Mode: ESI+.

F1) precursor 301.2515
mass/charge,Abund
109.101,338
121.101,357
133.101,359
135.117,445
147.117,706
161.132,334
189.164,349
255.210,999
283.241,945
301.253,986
The ion is C21H33O+. Confidence 1.00. tR 371 s.
Peaks: m/z 109.101 C8H13+ | m/z 121.101 C9H13+ | m/z 133.101 C10H13+ | m/z 135.117 C10H15+ | m/z 147.117 C11H15+ | m/z 161.132 C12H17+ | m/z 189.164 C14H21+ | m/z 255.210 C19H27+ (C2H6O lost) | m/z 283.241 C21H31+ (H2O lost) | m/z 301.253 precursor

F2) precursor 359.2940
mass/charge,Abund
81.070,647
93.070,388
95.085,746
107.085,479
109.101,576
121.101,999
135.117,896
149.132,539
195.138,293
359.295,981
C24H40O3, seen as [M+H-H2O]+. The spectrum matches Lithocholic acid, CC(CCC(=O)O)C1CCC2C3CCC4CC(O)CCC4(C)C3CCC12C (MSI level 2). Belongs to Lipids and lipid-like molecules > Steroids and steroid derivatives. tR 398 s.
Peaks: m/z 81.070 C6H9+ | m/z 93.070 C7H9+ | m/z 95.085 C7H11+ | m/z 107.085 C8H11+ | m/z 109.101 C8H13+ | m/z 121.101 C9H13+ | m/z 135.117 C10H15+ | m/z 149.132 C11H17+ | m/z 195.138 C12H19O2+ | m/z 359.295 precursor

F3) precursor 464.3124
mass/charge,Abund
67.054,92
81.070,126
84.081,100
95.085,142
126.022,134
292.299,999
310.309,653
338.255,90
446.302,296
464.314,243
C23H47NO6P+; most likely C23H46NO6P as [M+H]+. No structure assigned. Class: Glycerophospholipids. Confidence 0.96. tR 393 s.
Candidates for C23H46NO6P [M+H]+, with the chance of each: CCCCCC=CCC=CCCCCCCCCNCCOP(=O)(O)OCC(O)CO (in silico) 0.13 | none of these 0.87
Peaks: m/z 67.054 C5H7+ | m/z 81.070 C6H9+ | m/z 84.081 C5H10N+ | m/z 95.085 C7H11+ | m/z 292.299 C20H38N+ | m/z 310.309 C20H40NO+ | m/z 446.302 C23H45NO5P+ (H2O lost) | m/z 464.314 precursor

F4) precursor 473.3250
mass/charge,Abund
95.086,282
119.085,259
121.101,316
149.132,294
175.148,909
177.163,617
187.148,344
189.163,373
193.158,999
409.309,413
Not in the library, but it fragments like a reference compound (C=C(C)C1CCC2(C(=O)O)CCC3(C)C(CCC4C5(C)CCC(=O)C(C)(C)C5C(O)CC43C)C12) offset by +1.9793 = +O -CH2. That gives C29H44O5 ([M+H]+). The link is tentative. tR 368 s.
Peaks: m/z 95.086 C7H11+ | m/z 119.085 C9H11+ | m/z 121.101 C9H13+ | m/z 149.132 C11H17+ | m/z 175.148 C13H19+ | m/z 177.163 C13H21+ | m/z 187.148 C14H19+ | m/z 189.163 C14H21+ | m/z 193.158 C13H21O+ | m/z 409.309 C28H41O2+ (CH2O2 + H2O lost)

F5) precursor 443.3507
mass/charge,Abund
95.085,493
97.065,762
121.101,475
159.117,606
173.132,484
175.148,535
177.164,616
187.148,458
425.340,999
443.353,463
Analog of 22-Hydoxy-2-hopen-1-one (CC(C)(O)C1CCC2(C)C1CCC1(C)C2CCC2C3(C)C(=O)C=CC(C)(C)C3CCC21C); mass difference +1.9793, +O -CH2. Ion C29H47O3+, neutral C29H46O3. The scaffold is a hypothesis. tR 388 s.
Peaks: m/z 95.085 C7H11+ | m/z 97.065 C6H9O+ | m/z 121.101 C9H13+ | m/z 159.117 C12H15+ | m/z 173.132 C13H17+ | m/z 175.148 C13H19+ | m/z 177.164 C13H21+ | m/z 187.148 C14H19+ | m/z 425.340 C29H45O2+ (H2O lost) | m/z 443.353 precursor

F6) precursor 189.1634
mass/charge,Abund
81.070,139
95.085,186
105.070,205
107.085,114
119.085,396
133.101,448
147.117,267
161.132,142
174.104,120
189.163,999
The ion is C14H21+. Confidence 1.00. tR 381 s.
Peaks: m/z 81.070 C6H9+ | m/z 95.085 C7H11+ (C7H10 lost) | m/z 105.070 C8H9+ (C6H12 lost) | m/z 107.085 C8H11+ (C6H10 lost) | m/z 119.085 C9H11+ (C5H10 lost) | m/z 133.101 C10H13+ (C4H8 lost) | m/z 147.117 C11H15+ (C3H6 lost) | m/z 161.132 C12H17+ (C2H4 lost) | m/z 189.163 precursor

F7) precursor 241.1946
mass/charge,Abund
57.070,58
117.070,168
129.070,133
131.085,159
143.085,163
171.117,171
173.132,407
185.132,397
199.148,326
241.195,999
The ion is C18H25+. Confidence 0.99. tR 393 s.
Peaks: m/z 57.070 C4H9+ | m/z 117.070 C9H9+ | m/z 129.070 C10H9+ | m/z 131.085 C10H11+ | m/z 143.085 C11H11+ (C7H14 lost) | m/z 171.117 C13H15+ (C5H10 lost) | m/z 173.132 C13H17+ (C5H8 lost) | m/z 185.132 C14H17+ (C4H8 lost) | m/z 199.148 C15H19+ (C3H6 lost) | m/z 241.195 precursor

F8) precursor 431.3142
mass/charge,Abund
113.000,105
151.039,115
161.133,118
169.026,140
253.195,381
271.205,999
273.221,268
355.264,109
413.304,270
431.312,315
The ion is C27H43O4+. Confidence 1.00. tR 401 s.
Peaks: m/z 151.039 C8H7O3+ | m/z 161.133 C12H17+ | m/z 253.195 C19H25+ | m/z 271.205 C19H27O+ | m/z 273.221 C19H29O+ | m/z 355.264 C24H35O2+ (C3H8O2 lost) | m/z 413.304 C27H41O3+ (H2O lost) | m/z 431.312 precursor

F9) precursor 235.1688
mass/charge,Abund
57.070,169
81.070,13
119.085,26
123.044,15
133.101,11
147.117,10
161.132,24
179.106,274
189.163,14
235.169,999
The ion is C15H23O2+. Confidence 1.00. tR 380 s.
Peaks: m/z 57.070 C4H9+ | m/z 81.070 C6H9+ | m/z 119.085 C9H11+ | m/z 123.044 C7H7O2+ | m/z 161.132 C12H17+ (C3H6O2 lost) | m/z 179.106 C11H15O2+ (C4H8 lost) | m/z 189.163 C14H21+ (CH2O2 lost) | m/z 235.169 precursor

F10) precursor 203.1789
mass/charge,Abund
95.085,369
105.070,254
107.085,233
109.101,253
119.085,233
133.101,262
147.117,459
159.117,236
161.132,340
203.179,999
The ion is C15H23+. Confidence 1.00. tR 381 s.
Peaks: m/z 95.085 C7H11+ | m/z 105.070 C8H9+ (C7H14 lost) | m/z 107.085 C8H11+ (C7H12 lost) | m/z 109.101 C8H13+ (C7H10 lost) | m/z 119.085 C9H11+ (C6H12 lost) | m/z 133.101 C10H13+ (C5H10 lost) | m/z 147.117 C11H15+ (C4H8 lost) | m/z 159.117 C12H15+ (C3H8 lost) | m/z 161.132 C12H17+ (C3H6 lost) | m/z 203.179 precursor

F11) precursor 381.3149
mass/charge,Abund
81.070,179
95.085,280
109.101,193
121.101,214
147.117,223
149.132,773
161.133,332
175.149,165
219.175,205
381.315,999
The ion is C27H41O+. Confidence 0.99. tR 372 s.
Peaks: m/z 81.070 C6H9+ | m/z 95.085 C7H11+ | m/z 109.101 C8H13+ | m/z 121.101 C9H13+ | m/z 147.117 C11H15+ | m/z 149.132 C11H17+ | m/z 161.133 C12H17+ | m/z 175.149 C13H19+ | m/z 219.175 C15H23O+ | m/z 381.315 precursor

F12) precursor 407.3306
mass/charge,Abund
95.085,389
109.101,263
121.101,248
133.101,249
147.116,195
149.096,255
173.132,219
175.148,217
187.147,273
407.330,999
The ion is C29H43O+. Confidence 0.98. tR 379 s.
Peaks: m/z 95.085 C7H11+ | m/z 109.101 C8H13+ | m/z 121.101 C9H13+ | m/z 133.101 C10H13+ | m/z 147.116 C11H15+ | m/z 149.096 C10H13O+ | m/z 173.132 C13H17+ | m/z 175.148 C13H19+ | m/z 187.147 C14H19+ | m/z 407.330 precursor

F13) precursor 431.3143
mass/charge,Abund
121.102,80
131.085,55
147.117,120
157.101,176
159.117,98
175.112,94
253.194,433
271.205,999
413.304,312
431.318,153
The ion is C27H43O4+. Confidence 1.00. tR 370 s.
Peaks: m/z 121.102 C9H13+ | m/z 131.085 C10H11+ | m/z 147.117 C11H15+ | m/z 157.101 C12H13+ | m/z 159.117 C12H15+ | m/z 175.112 C12H15O+ | m/z 253.194 C19H25+ | m/z 271.205 C19H27O+ | m/z 413.304 C27H41O3+ (H2O lost) | m/z 431.318 precursor

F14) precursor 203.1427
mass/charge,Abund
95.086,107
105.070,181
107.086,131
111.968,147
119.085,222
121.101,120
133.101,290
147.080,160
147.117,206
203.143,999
The ion is C14H19O+. Confidence 1.00. tR 394 s.
Peaks: m/z 95.086 C7H11+ | m/z 105.070 C8H9+ (C6H10O lost) | m/z 107.086 C8H11+ (C6H8O lost) | m/z 119.085 C9H11+ (C5H8O lost) | m/z 121.101 C9H13+ (C5H6O lost) | m/z 133.101 C10H13+ (C4H6O lost) | m/z 147.080 C10H11O+ (C4H8 lost) | m/z 147.117 C11H15+ (C3H4O lost) | m/z 203.143 precursor

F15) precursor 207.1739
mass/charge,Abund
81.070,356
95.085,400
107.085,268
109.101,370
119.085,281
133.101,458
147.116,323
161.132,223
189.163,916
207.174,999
The ion is C14H23O+. Confidence 1.00. tR 387 s.
Peaks: m/z 81.070 C6H9+ | m/z 95.085 C7H11+ | m/z 107.085 C8H11+ | m/z 109.101 C8H13+ (C6H10O lost) | m/z 119.085 C9H11+ (C5H12O lost) | m/z 133.101 C10H13+ (C4H10O lost) | m/z 147.116 C11H15+ (C3H8O lost) | m/z 161.132 C12H17+ (C2H6O lost) | m/z 189.163 C14H21+ (H2O lost) | m/z 207.174 precursor

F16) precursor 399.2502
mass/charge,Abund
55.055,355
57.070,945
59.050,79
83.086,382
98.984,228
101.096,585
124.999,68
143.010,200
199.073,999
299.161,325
C18H39O7P, seen as [M+H]+; assigned to Tri(butoxyethyl)phosphate, CCCCOCCOP(=O)(OCCOCCCC)OCCOCCCC. Class: Organic phosphoric acids and derivatives. Confidence 0.97. tR 392 s.
Candidates for C18H39O7P [M+H]+, with the chance of each: Tri(butoxyethyl)phosphate, CCCCOCCOP(=O)(OCCOCCCC)OCCOCCCC 0.97 | none of these 0.03
Peaks: m/z 55.055 C4H7+ | m/z 57.070 C4H9+ from *CCCC | m/z 59.050 C3H7O+ | m/z 83.086 C6H11+ | m/z 98.984 H4O4P+ | m/z 101.096 C6H13O+ from *CCOCCCC | m/z 124.999 C2H6O4P+ | m/z 143.010 C2H8O5P+ | m/z 199.073 C6H16O5P+ | m/z 299.161 C12H28O6P+ from *OP(=O)(OCCOCCCC)OCCOCCCC

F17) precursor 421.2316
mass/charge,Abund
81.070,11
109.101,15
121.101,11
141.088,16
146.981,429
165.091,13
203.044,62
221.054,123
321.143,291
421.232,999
C18H39NaO7P+; most likely C18H39O7P as [M+Na]+. No structure assigned. Confidence 0.99. tR 395 s.
Candidates for C18H39O7P [M+Na]+, with the chance of each: Tri(butoxyethyl)phosphate, CCCCOCCOP(=O)(OCCOCCCC)OCCOCCCC 0.17 | none of these 0.83
Peaks: m/z 146.981 C2H5NaO4P+ | m/z 203.044 C6H13NaO4P+ | m/z 221.054 C6H15NaO5P+ | m/z 321.143 C12H27NaO6P+ | m/z 421.232 precursor

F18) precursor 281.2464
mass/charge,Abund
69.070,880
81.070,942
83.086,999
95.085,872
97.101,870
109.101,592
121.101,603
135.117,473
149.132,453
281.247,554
The ion is C18H33O2+. Confidence 1.00. tR 388 s.
Peaks: m/z 69.070 C5H9+ | m/z 81.070 C6H9+ | m/z 83.086 C6H11+ | m/z 95.085 C7H11+ | m/z 97.101 C7H13+ | m/z 109.101 C8H13+ | m/z 121.101 C9H13+ | m/z 135.117 C10H15+ | m/z 149.132 C11H17+ | m/z 281.247 precursor

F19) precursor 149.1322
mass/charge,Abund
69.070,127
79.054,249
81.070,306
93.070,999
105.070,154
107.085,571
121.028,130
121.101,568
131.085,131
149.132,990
The ion is C11H17+. Confidence 1.00. tR 373 s.
Peaks: m/z 69.070 C5H9+ (C6H8 lost) | m/z 79.054 C6H7+ (C5H10 lost) | m/z 81.070 C6H9+ (C5H8 lost) | m/z 93.070 C7H9+ (C4H8 lost) | m/z 105.070 C8H9+ (C3H8 lost) | m/z 107.085 C8H11+ (C3H6 lost) | m/z 121.101 C9H13+ (C2H4 lost) | m/z 149.132 precursor

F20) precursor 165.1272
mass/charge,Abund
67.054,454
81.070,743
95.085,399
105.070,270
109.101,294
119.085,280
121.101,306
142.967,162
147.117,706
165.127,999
The ion is C11H17O+. Confidence 1.00. tR 388 s.
Peaks: m/z 67.054 C5H7+ (C6H10O lost) | m/z 81.070 C6H9+ (C5H8O lost) | m/z 95.085 C7H11+ (C4H6O lost) | m/z 105.070 C8H9+ (C3H8O lost) | m/z 109.101 C8H13+ (C3H4O lost) | m/z 119.085 C9H11+ (C2H6O lost) | m/z 121.101 C9H13+ (C2H4O lost) | m/z 147.117 C11H15+ (H2O lost) | m/z 165.127 precursor

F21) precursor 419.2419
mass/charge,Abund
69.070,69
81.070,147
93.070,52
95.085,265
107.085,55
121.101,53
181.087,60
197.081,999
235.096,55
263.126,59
The ion is C24H35O6+. Class: Prenol lipids. Confidence 1.00. tR 401 s.
Peaks: m/z 69.070 C5H9+ | m/z 81.070 C6H9+ | m/z 93.070 C7H9+ | m/z 95.085 C7H11+ | m/z 107.085 C8H11+ | m/z 121.101 C9H13+ | m/z 181.087 C10H13O3+ | m/z 197.081 C10H13O4+ | m/z 235.096 C13H15O4+

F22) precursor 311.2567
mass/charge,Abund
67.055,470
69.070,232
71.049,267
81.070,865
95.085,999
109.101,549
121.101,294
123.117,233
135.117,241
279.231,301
The ion is C19H35O3+. Confidence 1.00. tR 374 s.
Peaks: m/z 67.055 C5H7+ | m/z 69.070 C5H9+ | m/z 71.049 C4H7O+ | m/z 81.070 C6H9+ | m/z 95.085 C7H11+ | m/z 109.101 C8H13+ | m/z 121.101 C9H13+ | m/z 123.117 C9H15+ | m/z 135.117 C10H15+ | m/z 279.231 C18H31O2+ (CH4O lost)

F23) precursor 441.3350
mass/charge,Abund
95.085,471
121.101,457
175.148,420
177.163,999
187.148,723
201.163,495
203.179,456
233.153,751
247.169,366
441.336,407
The ion is C29H45O3+. Class: Prenol lipids. Confidence 1.00. tR 388 s.
Peaks: m/z 95.085 C7H11+ | m/z 121.101 C9H13+ | m/z 175.148 C13H19+ | m/z 177.163 C13H21+ | m/z 187.148 C14H19+ | m/z 201.163 C15H21+ | m/z 203.179 C15H23+ | m/z 233.153 C15H21O2+ | m/z 247.169 C16H23O2+ | m/z 441.336 precursor

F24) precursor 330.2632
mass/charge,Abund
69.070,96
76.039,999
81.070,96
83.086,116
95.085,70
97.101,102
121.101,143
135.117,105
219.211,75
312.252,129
3-hydroxyhexadecanoyl glycine, C18H35NO4, [M+H]+, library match (level 2). SMILES CCCCCCCCCCCCCC(O)CC(=O)NCC(=O)O Chain isomers are possible. tR 392 s.
Peaks: m/z 69.070 C5H9+ | m/z 76.039 C2H6NO2+ | m/z 81.070 C6H9+ | m/z 83.086 C6H11+ | m/z 95.085 C7H11+ | m/z 97.101 C7H13+ | m/z 121.101 C9H13+ | m/z 135.117 C10H15+ | m/z 219.211 C16H27+ | m/z 312.252 C18H34NO3+ (H2O lost)

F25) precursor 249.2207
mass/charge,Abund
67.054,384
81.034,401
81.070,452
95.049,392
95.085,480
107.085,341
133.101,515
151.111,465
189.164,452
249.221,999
The ion is C17H29O+. Confidence 1.00. tR 396 s.
Peaks: m/z 67.054 C5H7+ | m/z 81.034 C5H5O+ | m/z 81.070 C6H9+ | m/z 95.049 C6H7O+ | m/z 95.085 C7H11+ | m/z 107.085 C8H11+ | m/z 133.101 C10H13+ | m/z 151.111 C10H15O+ (C7H14 lost) | m/z 189.164 C14H21+ (C3H8O lost) | m/z 249.221 precursor

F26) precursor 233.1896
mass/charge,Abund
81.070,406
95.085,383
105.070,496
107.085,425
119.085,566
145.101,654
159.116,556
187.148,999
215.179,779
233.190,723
The ion is C16H25O+. Confidence 1.00. tR 386 s.
Peaks: m/z 81.070 C6H9+ | m/z 95.085 C7H11+ | m/z 105.070 C8H9+ | m/z 107.085 C8H11+ | m/z 119.085 C9H11+ | m/z 145.101 C11H13+ (C5H12O lost) | m/z 159.116 C12H15+ (C4H10O lost) | m/z 187.148 C14H19+ (C2H6O lost) | m/z 215.179 C16H23+ (H2O lost) | m/z 233.190 precursor

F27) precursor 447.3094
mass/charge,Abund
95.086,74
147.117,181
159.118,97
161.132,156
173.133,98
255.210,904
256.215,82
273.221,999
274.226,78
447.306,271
The ion is C27H43O5+. Class: Steroids and steroid derivatives. Confidence 1.00. tR 397 s.
Peaks: m/z 95.086 C7H11+ | m/z 147.117 C11H15+ | m/z 159.118 C12H15+ | m/z 161.132 C12H17+ | m/z 173.133 C13H17+ | m/z 255.210 C19H27+ | m/z 273.221 C19H29O+ | m/z 447.306 precursor

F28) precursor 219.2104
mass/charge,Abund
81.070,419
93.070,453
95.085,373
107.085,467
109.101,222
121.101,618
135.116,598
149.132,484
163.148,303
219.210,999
The ion is C16H27+. Confidence 1.00. tR 370 s.
Peaks: m/z 81.070 C6H9+ | m/z 93.070 C7H9+ | m/z 95.085 C7H11+ | m/z 107.085 C8H11+ | m/z 109.101 C8H13+ | m/z 121.101 C9H13+ (C7H14 lost) | m/z 135.116 C10H15+ (C6H12 lost) | m/z 149.132 C11H17+ (C5H10 lost) | m/z 163.148 C12H19+ (C4H8 lost) | m/z 219.210 precursor

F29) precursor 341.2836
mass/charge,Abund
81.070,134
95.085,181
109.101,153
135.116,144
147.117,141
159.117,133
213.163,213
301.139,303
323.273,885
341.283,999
The ion is C24H37O+. Class: Steroids and steroid derivatives. Confidence 1.00. tR 404 s.
Candidates, with the chance of each: CC(CCC=O)C1CCC2C3CCC4CC(O)CCC4(C)C3=CCC12C as [M+H-H2O]+ 0.04 | CC(=O)CCCC1CCC2C3CC=C4CC(O)CCC4(C)C3CCC12C as [M+H-H2O]+ 0.03 | Lithocholic acid, CC(CCC(=O)O)C1CCC2C3CCC4CC(O)CCC4(C)C3CCC12C as [M+H-2H2O]+ 0.03 | none of these 0.90
Peaks: m/z 81.070 C6H9+ | m/z 95.085 C7H11+ | m/z 109.101 C8H13+ | m/z 135.116 C10H15+ | m/z 147.117 C11H15+ | m/z 159.117 C12H15+ | m/z 213.163 C16H21+ | m/z 323.273 C24H35+ (H2O lost) | m/z 341.283 precursor

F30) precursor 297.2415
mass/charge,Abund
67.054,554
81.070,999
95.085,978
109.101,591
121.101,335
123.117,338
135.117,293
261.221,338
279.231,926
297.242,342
The ion is C18H33O3+. Confidence 1.00. tR 374 s.
Peaks: m/z 67.054 C5H7+ | m/z 81.070 C6H9+ | m/z 95.085 C7H11+ | m/z 109.101 C8H13+ | m/z 121.101 C9H13+ | m/z 123.117 C9H15+ | m/z 135.117 C10H15+ | m/z 261.221 C18H29O+ (2 H2O lost) | m/z 279.231 C18H31O2+ (H2O lost) | m/z 297.242 precursor

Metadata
Sample origin: Mus musculus
MS platform: Q Exactive
Preparation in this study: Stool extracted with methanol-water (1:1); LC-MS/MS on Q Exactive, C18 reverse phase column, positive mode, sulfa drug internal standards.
Sleep: ad libitum
Extract: methanol-water (1:1)
Method: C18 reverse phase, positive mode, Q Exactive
Treatment: MV
Material: stool
Time: pre sleep deprivation
Latitude and longitude as deposited: 42.06 N, 87.67 W
Strain: C57BL/6N
Project: ONR Primary - Stool
Tags: sleep, GNPS, ONR, Stool, Metabolomics
Repository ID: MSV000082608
